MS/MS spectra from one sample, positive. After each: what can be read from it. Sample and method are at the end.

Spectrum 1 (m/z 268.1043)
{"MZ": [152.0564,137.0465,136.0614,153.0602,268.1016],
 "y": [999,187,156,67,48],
 "label": ["C5H6N5O+ (C5H8O3 lost)","C5H5N4O+ (C5H9NO3 lost)","C5H6N5+ (C5H8O4 lost)","","C10H14N5O4+ precursor"]}
Result: Ion C10H14N5O4+, likely [M+H]+ of C10H13N5O4; structure open. Likely class: Purine nucleosides. It comes off at 0.5 min.
Candidates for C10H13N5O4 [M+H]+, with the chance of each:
  2'-Deoxyguanosine, N=c1nc(O)c2ncn(C3CC(O)C(CO)O3)c2[nH]1 0.14
  not listed 0.86

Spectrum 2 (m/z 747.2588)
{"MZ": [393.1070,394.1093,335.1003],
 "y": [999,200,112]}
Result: Formula C27H46N4O18S ([M+H]+), rings plus double bonds: 7. No structure assigned. It comes off at 2.4 min.

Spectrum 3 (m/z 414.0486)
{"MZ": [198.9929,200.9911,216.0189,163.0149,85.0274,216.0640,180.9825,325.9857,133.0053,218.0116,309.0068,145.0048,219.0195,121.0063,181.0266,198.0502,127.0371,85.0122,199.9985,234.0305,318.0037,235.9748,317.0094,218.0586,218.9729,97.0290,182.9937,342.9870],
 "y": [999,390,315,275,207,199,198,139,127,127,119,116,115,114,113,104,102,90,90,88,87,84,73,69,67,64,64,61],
 "label": ["C6H9Cl2O3+","","C6H12Cl2NO3+ (C6H11ClO5 lost)","C6H8ClO3+","","C6H15ClNO5+ (C6H8Cl2O3 lost)","C6H7Cl2O2+","C12H13Cl3O4+•","C5H6ClO2+","","C9H16Cl3O5+ (C3H7NO3 lost)","C6H6ClO2+","C6H13Cl2O4+ (C6H10ClNO4 lost)","","C6H10ClO4+","","","","","C6H14Cl2NO4+ (C6H9ClO4 lost)","","","C11H16Cl3O4+ (CH7NO4 lost)","C9H13ClNO3+ (C3H10Cl2O5 lost)","","C5H5O2+","",""]}
Result: Ion formula C12H23Cl3NO8+; adduct and structure open. Likely class: Organooxygen compounds. It comes off at 2.5 min.

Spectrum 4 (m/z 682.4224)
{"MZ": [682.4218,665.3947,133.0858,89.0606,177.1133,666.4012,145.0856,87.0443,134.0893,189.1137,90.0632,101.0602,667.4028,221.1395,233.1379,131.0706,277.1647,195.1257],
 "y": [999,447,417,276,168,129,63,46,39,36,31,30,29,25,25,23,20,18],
 "label": ["C29H64NO16+ precursor","C29H61O16+ (NH3 lost)","C6H13O3+","C4H9O2+","C8H17O4+","","C7H13O3+","C4H7O2+","","","","C5H9O2+","","C10H21O5+","C11H21O5+","C6H11O3+","C13H25O6+",""]}
Result: Ion C29H64NO16+, likely [M+NH4]+ of C29H60O16; structure open. It comes off at 2.9 min.
Candidates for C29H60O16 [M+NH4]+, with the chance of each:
  OCCOCCOCCOCCOCCOCCOCCOCC(O)COCCOCCOCCOCCOCCOCCO (in silico) 0.11
  not listed 0.89

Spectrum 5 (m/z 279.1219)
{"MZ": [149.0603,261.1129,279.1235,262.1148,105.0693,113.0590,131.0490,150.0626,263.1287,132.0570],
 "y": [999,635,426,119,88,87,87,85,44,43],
 "label": ["C9H9O2+ (C6H10O3 lost)","C15H17O4+ (H2O lost)","C15H19O5+ precursor","","C8H9+ (C7H10O5 lost)","C6H9O2+ (C9H10O3 lost)","C9H7O+ (C6H12O4 lost)","","",""]}
Result: Ion formula C15H19O5+; adduct and structure open. It comes off at 3.7 min.

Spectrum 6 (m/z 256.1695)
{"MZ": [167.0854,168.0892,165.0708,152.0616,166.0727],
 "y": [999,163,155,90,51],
 "label": ["C13H11+ (C4H11NO lost)","","","",""]}
Result: Ion formula C17H22NO+; adduct and structure open. Likely class: Benzene and substituted derivatives. It comes off at 3.7 min.

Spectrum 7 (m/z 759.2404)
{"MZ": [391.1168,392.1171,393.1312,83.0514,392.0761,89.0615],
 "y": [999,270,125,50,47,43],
 "label": ["","C28H17NaO+•","","","",""]}
Result: Ion formula C42H40NaO12+; adduct and structure open. It comes off at 4.1 min.

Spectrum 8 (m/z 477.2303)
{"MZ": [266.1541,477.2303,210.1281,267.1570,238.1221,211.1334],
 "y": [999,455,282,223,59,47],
 "label": ["C18H20NO+ (piece *CCC(C(=O)N(C)C)(c1ccccc1)c1ccccc1)","C29H34ClN2O2+ precursor","C15H16N+","","C16H16NO+ (piece *C(C(=O)N(C)C)(c1ccccc1)c1ccccc1)",""]}
Result: Neutral formula C29H33ClN2O2 ([M+H]+); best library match Loperamide, SMILES CN(C)C(=O)C(CCN1CCC(O)(c2ccc(Cl)cc2)CC1)(c1ccccc1)c1ccccc1. (Benzenoids / Benzene and substituted derivatives). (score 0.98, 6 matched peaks). It comes off at 4.7 min.

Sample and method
Organism: Homo sapiens
Instrument: maXis impact HD
Extract: 90% ethanol-water
Method: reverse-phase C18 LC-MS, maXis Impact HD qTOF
Material: stool (fecal swab)
Project: American Gut Phase 1 - Metabolomics
Keywords: human, stool, fecal, metabolome
